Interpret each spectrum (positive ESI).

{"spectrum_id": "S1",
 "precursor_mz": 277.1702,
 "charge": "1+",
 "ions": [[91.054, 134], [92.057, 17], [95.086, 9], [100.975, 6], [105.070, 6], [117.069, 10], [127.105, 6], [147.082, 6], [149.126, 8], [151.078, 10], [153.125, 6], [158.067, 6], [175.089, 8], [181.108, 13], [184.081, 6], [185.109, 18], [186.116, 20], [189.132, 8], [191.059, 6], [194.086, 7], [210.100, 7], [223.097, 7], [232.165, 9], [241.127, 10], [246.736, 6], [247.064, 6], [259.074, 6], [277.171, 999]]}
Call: The ion is C19H21N2+. Confidence 0.98. It comes off at 3.6 min.
Assigned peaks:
- m/z 91.054 C7H7+ (loss of C12H14N2)
- m/z 95.086 C7H11+ (loss of C12H10N2)
- m/z 105.070 C8H9+ (loss of C11H12N2)
- m/z 117.069 C9H9+ (loss of C10H12N2)
- m/z 186.116 C12H14N2+•
- m/z 191.059 C13H7N2+ (loss of C6H14)
- m/z 277.171 C19H21N2+ precursor

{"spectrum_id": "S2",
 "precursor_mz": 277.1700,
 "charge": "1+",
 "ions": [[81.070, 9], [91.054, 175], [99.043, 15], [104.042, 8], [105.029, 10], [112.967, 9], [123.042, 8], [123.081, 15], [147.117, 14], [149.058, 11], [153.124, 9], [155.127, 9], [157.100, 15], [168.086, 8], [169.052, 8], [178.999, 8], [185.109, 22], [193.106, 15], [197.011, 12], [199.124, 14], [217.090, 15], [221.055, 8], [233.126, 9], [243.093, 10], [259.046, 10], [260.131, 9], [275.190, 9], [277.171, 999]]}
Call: The ion is C19H21N2+. Confidence 0.97. It comes off at 3.7 min.
Assigned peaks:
- m/z 81.070 C6H9+ (loss of C13H12N2)
- m/z 91.054 C7H7+ (loss of C12H14N2)
- m/z 147.117 C11H15+ (loss of C8H6N2)
- m/z 277.171 C19H21N2+ precursor

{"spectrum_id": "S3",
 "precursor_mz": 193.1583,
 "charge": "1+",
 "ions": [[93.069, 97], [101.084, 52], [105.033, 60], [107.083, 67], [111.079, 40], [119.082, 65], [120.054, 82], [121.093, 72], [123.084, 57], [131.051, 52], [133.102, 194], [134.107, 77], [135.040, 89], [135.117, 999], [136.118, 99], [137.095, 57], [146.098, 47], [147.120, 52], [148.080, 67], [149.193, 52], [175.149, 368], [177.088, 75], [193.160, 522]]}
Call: The ion is C13H21O+. Confidence 0.98. It comes off at 3.7 min.
Structure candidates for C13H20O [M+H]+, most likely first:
- Ionone, CC(=O)C=CC1C(C)=CCCC1(C)C: 44%
- 1-(3-methyl-6-prop-1-en-2-ylcyclohex-2-en-1-yl)propan-2-one, C=C(C)C1CCC(C)=CC1CC(C)=O: 5%
- none of these: 51%
Assigned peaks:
- m/z 93.069 C7H9+ (loss of C6H12O)
- m/z 133.102 C10H13+ (loss of C3H8O)
- m/z 135.117 C10H15+ (loss of C3H6O)
- m/z 175.149 C13H19+ (loss of H2O)
- m/z 193.160 C13H21O+ precursor

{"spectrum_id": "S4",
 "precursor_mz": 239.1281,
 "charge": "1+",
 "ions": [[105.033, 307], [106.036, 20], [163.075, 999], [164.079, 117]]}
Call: Likely formula C13H18O4 ([M+H]+, ion C13H19O4+). Confidence 1.00. It comes off at 3.8 min.
Structure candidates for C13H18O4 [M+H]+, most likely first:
- 1-(2-hydroxypropoxy)propan-2-yl benzoate, CC(O)COCC(C)OC(=O)c1ccccc1: 30%
- 3-(3-hydroxypropoxy)propyl benzoate, O=C(OCCCOCCCO)c1ccccc1: 12%
- 2-(2-hydroxypropoxy)propyl benzoate, CC(O)COC(C)COC(=O)c1ccccc1: 6%
- 1-(1-hydroxypropan-2-yloxy)propan-2-yl benzoate, CC(CO)OCC(C)OC(=O)c1ccccc1: 6%
- 2-(1-hydroxypropan-2-yloxy)propyl benzoate, CC(CO)OC(C)COC(=O)c1ccccc1: 3%
- none of these: 43%
Assigned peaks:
- m/z 105.033 C7H5O+ (loss of C6H14O3)
- m/z 163.075 C10H11O2+ (loss of C3H8O2)

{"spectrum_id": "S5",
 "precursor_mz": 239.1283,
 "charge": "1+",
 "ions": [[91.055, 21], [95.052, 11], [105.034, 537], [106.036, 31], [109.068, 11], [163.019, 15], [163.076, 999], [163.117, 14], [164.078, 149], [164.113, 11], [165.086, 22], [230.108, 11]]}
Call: Likely formula C13H18O4 ([M+H]+, ion C13H19O4+). Confidence 1.00. It comes off at 3.8 min.
Structure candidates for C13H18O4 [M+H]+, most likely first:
- 1-(2-hydroxypropoxy)propan-2-yl benzoate, CC(O)COCC(C)OC(=O)c1ccccc1: 30%
- 3-(3-hydroxypropoxy)propyl benzoate, O=C(OCCCOCCCO)c1ccccc1: 12%
- 2-(2-hydroxypropoxy)propyl benzoate, CC(O)COC(C)COC(=O)c1ccccc1: 6%
- 1-(1-hydroxypropan-2-yloxy)propan-2-yl benzoate, CC(CO)OCC(C)OC(=O)c1ccccc1: 6%
- 2-(1-hydroxypropan-2-yloxy)propyl benzoate, CC(CO)OC(C)COC(=O)c1ccccc1: 3%
- none of these: 43%
Assigned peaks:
- m/z 105.034 C7H5O+ (loss of C6H14O3)
- m/z 163.076 C10H11O2+ (loss of C3H8O2)

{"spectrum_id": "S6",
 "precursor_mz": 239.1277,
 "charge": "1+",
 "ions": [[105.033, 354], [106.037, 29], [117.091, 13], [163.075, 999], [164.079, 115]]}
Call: Likely formula C13H18O4 ([M+H]+, ion C13H19O4+). Confidence 1.00. It comes off at 3.9 min.
Structure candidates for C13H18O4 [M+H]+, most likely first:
- 1-(2-hydroxypropoxy)propan-2-yl benzoate, CC(O)COCC(C)OC(=O)c1ccccc1: 30%
- 3-(3-hydroxypropoxy)propyl benzoate, O=C(OCCCOCCCO)c1ccccc1: 12%
- 2-(2-hydroxypropoxy)propyl benzoate, CC(O)COC(C)COC(=O)c1ccccc1: 6%
- 1-(1-hydroxypropan-2-yloxy)propan-2-yl benzoate, CC(CO)OCC(C)OC(=O)c1ccccc1: 6%
- 2-(1-hydroxypropan-2-yloxy)propyl benzoate, CC(CO)OC(C)COC(=O)c1ccccc1: 3%
- none of these: 43%
Assigned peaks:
- m/z 105.033 C7H5O+ (loss of C6H14O3)
- m/z 163.075 C10H11O2+ (loss of C3H8O2)

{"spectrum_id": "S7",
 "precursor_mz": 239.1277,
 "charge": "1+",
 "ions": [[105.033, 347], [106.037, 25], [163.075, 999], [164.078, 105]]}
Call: Likely formula C13H18O4 ([M+H]+, ion C13H19O4+). Confidence 1.00. It comes off at 3.9 min.
Structure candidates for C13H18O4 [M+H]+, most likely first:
- 1-(2-hydroxypropoxy)propan-2-yl benzoate, CC(O)COCC(C)OC(=O)c1ccccc1: 30%
- 3-(3-hydroxypropoxy)propyl benzoate, O=C(OCCCOCCCO)c1ccccc1: 12%
- 2-(2-hydroxypropoxy)propyl benzoate, CC(O)COC(C)COC(=O)c1ccccc1: 6%
- 1-(1-hydroxypropan-2-yloxy)propan-2-yl benzoate, CC(CO)OCC(C)OC(=O)c1ccccc1: 6%
- 2-(1-hydroxypropan-2-yloxy)propyl benzoate, CC(CO)OC(C)COC(=O)c1ccccc1: 3%
- none of these: 43%
Assigned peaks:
- m/z 105.033 C7H5O+ (loss of C6H14O3)
- m/z 163.075 C10H11O2+ (loss of C3H8O2)

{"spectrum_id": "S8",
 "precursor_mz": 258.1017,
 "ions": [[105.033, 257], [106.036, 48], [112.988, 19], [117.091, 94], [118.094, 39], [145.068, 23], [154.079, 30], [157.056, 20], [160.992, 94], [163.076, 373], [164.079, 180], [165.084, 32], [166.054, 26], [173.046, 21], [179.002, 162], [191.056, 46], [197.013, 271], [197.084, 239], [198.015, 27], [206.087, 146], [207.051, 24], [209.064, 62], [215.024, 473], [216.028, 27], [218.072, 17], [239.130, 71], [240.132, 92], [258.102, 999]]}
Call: No confident match or formula. It comes off at 4.0 min.

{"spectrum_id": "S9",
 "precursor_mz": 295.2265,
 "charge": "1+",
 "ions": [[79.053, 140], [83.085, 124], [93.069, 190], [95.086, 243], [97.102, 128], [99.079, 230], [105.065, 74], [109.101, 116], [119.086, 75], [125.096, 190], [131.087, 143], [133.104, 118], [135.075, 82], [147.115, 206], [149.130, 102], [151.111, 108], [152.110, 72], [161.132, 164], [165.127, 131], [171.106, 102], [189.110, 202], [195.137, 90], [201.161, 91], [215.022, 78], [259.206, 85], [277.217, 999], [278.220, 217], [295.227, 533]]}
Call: The ion is C18H31O3+. Confidence 1.00. It comes off at 4.0 min.
Assigned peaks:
- m/z 79.053 C6H7+
- m/z 83.085 C6H11+
- m/z 93.069 C7H9+
- m/z 95.086 C7H11+
- m/z 109.101 C8H13+ (loss of C10H18O3)
- m/z 119.086 C9H11+ (loss of C9H20O3)
- m/z 125.096 C8H13O+ (loss of C10H18O2)
- m/z 151.111 C10H15O+ (loss of C8H16O2)
- m/z 161.132 C12H17+ (loss of C6H14O3)
- m/z 165.127 C11H17O+ (loss of C7H14O2)
- m/z 195.137 C12H19O2+ (loss of C6H12O)
- m/z 259.206 C18H27O+ (loss of 2 H2O)
- m/z 277.217 C18H29O2+ (loss of H2O)
- m/z 295.227 C18H31O3+ precursor

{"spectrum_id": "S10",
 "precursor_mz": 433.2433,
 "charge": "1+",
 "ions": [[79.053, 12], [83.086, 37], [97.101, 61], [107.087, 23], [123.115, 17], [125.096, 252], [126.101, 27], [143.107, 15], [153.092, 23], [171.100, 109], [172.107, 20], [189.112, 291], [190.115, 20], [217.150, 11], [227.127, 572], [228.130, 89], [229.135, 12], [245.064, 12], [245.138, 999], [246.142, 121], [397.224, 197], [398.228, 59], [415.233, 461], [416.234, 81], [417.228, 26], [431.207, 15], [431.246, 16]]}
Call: Tentative composition C21H37O9+. It comes off at 4.1 min.
Assigned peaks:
- m/z 97.101 C7H13+
- m/z 125.096 C8H13O+
- m/z 189.112 C9H17O4+
- m/z 227.127 C12H19O4+
- m/z 245.138 C12H21O5+ (loss of C9H16O4)
- m/z 415.233 C21H35O8+ (loss of H2O)

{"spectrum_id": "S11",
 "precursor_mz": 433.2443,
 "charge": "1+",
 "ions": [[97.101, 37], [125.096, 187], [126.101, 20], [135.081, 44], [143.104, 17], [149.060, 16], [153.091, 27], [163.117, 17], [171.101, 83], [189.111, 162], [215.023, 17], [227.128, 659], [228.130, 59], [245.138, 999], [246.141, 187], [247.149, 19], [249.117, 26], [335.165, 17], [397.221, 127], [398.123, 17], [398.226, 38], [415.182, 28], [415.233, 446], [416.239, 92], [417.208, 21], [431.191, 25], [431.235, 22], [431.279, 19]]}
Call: Tentative composition C21H37O9+. It comes off at 4.1 min.
Assigned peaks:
- m/z 125.096 C8H13O+
- m/z 135.081 C9H11O+
- m/z 171.101 C9H15O3+
- m/z 189.111 C9H17O4+
- m/z 227.128 C12H19O4+
- m/z 245.138 C12H21O5+ (loss of C9H16O4)
- m/z 397.221 C21H33O7+ (loss of 2 H2O)
- m/z 415.233 C21H35O8+ (loss of H2O)

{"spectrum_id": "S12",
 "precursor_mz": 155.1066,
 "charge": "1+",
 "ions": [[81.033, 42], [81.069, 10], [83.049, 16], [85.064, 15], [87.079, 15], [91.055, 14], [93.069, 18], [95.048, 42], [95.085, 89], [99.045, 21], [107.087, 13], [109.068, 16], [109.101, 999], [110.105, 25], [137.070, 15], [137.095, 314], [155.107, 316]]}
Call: Likely formula C9H14O2 ([M+H]+, ion C9H15O2+). Confidence 0.98. It comes off at 4.2 min.
Structure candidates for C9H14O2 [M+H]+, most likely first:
- 2-nonen-4-olide, CCCCCC1C=CC(=O)O1: 43%
- 2-butan-2-yl-2,3-dihydropyran-6-one, CCC(C)C1CC=CC(=O)O1: 5%
- 2-butyl-3-methyl-2H-furan-5-one, CCCCC1OC(=O)C=C1C: 3%
- none of these: 49%
Assigned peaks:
- m/z 81.033 C5H5O+ (loss of C4H10O)
- m/z 95.048 C6H7O+ (loss of C3H8O)
- m/z 95.085 C7H11+ (loss of C2H4O2)
- m/z 109.101 C8H13+ (loss of CH2O2)
- m/z 137.095 C9H13O+ (loss of H2O)
- m/z 155.107 C9H15O2+ precursor

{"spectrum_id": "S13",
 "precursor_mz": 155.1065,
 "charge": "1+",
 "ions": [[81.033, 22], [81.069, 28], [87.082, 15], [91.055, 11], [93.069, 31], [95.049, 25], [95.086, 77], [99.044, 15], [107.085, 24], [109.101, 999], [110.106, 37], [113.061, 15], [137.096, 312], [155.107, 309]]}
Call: Likely formula C9H14O2 ([M+H]+, ion C9H15O2+). Confidence 0.98. It comes off at 4.2 min.
Structure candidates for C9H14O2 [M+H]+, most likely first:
- 2-nonen-4-olide, CCCCCC1C=CC(=O)O1: 43%
- 2-butan-2-yl-2,3-dihydropyran-6-one, CCC(C)C1CC=CC(=O)O1: 5%
- 2-butyl-3-methyl-2H-furan-5-one, CCCCC1OC(=O)C=C1C: 3%
- none of these: 49%
Assigned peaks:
- m/z 95.086 C7H11+ (loss of C2H4O2)
- m/z 109.101 C8H13+ (loss of CH2O2)
- m/z 137.096 C9H13O+ (loss of H2O)
- m/z 155.107 C9H15O2+ precursor

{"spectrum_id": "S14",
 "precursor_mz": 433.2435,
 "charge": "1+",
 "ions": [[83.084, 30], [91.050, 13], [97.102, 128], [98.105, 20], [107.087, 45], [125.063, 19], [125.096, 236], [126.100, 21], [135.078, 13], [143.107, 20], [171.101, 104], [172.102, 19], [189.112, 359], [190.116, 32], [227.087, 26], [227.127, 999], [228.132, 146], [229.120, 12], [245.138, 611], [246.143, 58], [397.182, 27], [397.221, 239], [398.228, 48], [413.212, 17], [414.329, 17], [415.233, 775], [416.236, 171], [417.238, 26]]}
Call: Tentative composition C21H37O9+. It comes off at 4.2 min.
Assigned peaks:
- m/z 97.102 C7H13+
- m/z 125.096 C8H13O+
- m/z 171.101 C9H15O3+
- m/z 189.112 C9H17O4+
- m/z 227.127 C12H19O4+
- m/z 245.138 C12H21O5+ (loss of C9H16O4)
- m/z 397.221 C21H33O7+ (loss of 2 H2O)
- m/z 415.233 C21H35O8+ (loss of H2O)

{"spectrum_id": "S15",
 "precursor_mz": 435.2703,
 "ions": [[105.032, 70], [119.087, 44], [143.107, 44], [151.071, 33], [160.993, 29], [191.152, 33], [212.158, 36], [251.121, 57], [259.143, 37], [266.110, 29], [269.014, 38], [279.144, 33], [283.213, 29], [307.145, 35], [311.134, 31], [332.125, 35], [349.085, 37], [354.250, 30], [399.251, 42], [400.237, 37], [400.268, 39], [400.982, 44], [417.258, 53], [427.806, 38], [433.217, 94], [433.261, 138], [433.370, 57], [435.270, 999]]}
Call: Unknown. It comes off at 4.4 min.

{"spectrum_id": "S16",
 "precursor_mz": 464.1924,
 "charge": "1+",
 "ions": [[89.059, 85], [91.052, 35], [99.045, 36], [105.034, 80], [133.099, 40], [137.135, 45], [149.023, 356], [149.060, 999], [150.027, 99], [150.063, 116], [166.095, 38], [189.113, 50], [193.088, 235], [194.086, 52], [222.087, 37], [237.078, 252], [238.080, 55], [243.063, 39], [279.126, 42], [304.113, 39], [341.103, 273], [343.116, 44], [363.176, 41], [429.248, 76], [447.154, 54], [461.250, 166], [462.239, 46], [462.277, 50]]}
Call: The ion is C23H30NO9+. Confidence 1.00. It comes off at 4.4 min.
Assigned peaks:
- m/z 89.059 C4H9O2+
- m/z 105.034 C7H5O+
- m/z 149.023 C8H5O3+
- m/z 149.060 C9H9O2+
- m/z 189.113 C9H17O4+
- m/z 193.088 C14H11N+•
- m/z 237.078 C15H11NO2+•
- m/z 343.116 C19H19O6+ (loss of C4H11NO3)

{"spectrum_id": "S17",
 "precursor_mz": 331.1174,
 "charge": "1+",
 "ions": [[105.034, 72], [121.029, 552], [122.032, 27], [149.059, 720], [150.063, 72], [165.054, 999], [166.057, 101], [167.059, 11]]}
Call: Likely formula C18H18O6 ([M+H]+, ion C18H19O6+). Confidence 0.96. It comes off at 4.4 min.
Structure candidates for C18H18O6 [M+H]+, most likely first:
- O=C(OCCOCCOC(=O)c1ccc(O)cc1)c1ccccc1 (in silico): 15%
- O=C(OCCOCCOC(=O)c1ccccc1O)c1ccccc1 (in silico): 3%
- none of these: 82%
Assigned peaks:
- m/z 105.034 C7H5O+
- m/z 121.029 C7H5O2+
- m/z 149.059 C9H9O2+ (loss of C9H10O4)
- m/z 165.054 C9H9O3+ (loss of C9H10O3)

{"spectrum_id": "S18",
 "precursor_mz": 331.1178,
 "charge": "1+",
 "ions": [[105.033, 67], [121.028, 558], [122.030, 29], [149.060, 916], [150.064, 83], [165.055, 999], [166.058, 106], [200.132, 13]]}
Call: Likely formula C18H18O6 ([M+H]+, ion C18H19O6+). Likely class: Benzene and substituted derivatives. Confidence 0.96. It comes off at 4.5 min.
Structure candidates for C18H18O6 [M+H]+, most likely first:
- O=C(OCCOCCOC(=O)c1ccc(O)cc1)c1ccccc1 (in silico): 15%
- O=C(OCCOCCOC(=O)c1ccccc1O)c1ccccc1 (in silico): 3%
- none of these: 82%
Assigned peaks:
- m/z 105.033 C7H5O+
- m/z 121.028 C7H5O2+
- m/z 149.060 C9H9O2+ (loss of C9H10O4)
- m/z 165.055 C9H9O3+ (loss of C9H10O3)

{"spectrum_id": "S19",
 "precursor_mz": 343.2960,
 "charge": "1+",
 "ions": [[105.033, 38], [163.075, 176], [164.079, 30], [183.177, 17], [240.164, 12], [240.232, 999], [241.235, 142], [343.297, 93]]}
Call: The ion is C19H39N2O3+. Confidence 1.00. It comes off at 4.5 min.
Assigned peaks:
- m/z 163.075 C10H11O2+ (loss of C9H28N2O)
- m/z 240.232 C15H30NO+ (loss of C4H9NO2)
- m/z 343.297 C19H39N2O3+ precursor

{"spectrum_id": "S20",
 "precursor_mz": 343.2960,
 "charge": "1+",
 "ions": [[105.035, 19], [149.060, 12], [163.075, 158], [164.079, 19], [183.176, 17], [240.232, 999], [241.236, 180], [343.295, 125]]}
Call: The ion is C19H39N2O3+. Confidence 1.00. It comes off at 4.5 min.
Assigned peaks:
- m/z 163.075 C10H11O2+ (loss of C9H28N2O)
- m/z 240.232 C15H30NO+ (loss of C4H9NO2)
- m/z 343.295 C19H39N2O3+ precursor

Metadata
Species: Homo sapiens
MS platform: maXis
Material: feces
Dataset: Danone fermentation study
Tags: fecal, fermentation, fermented foods
Repository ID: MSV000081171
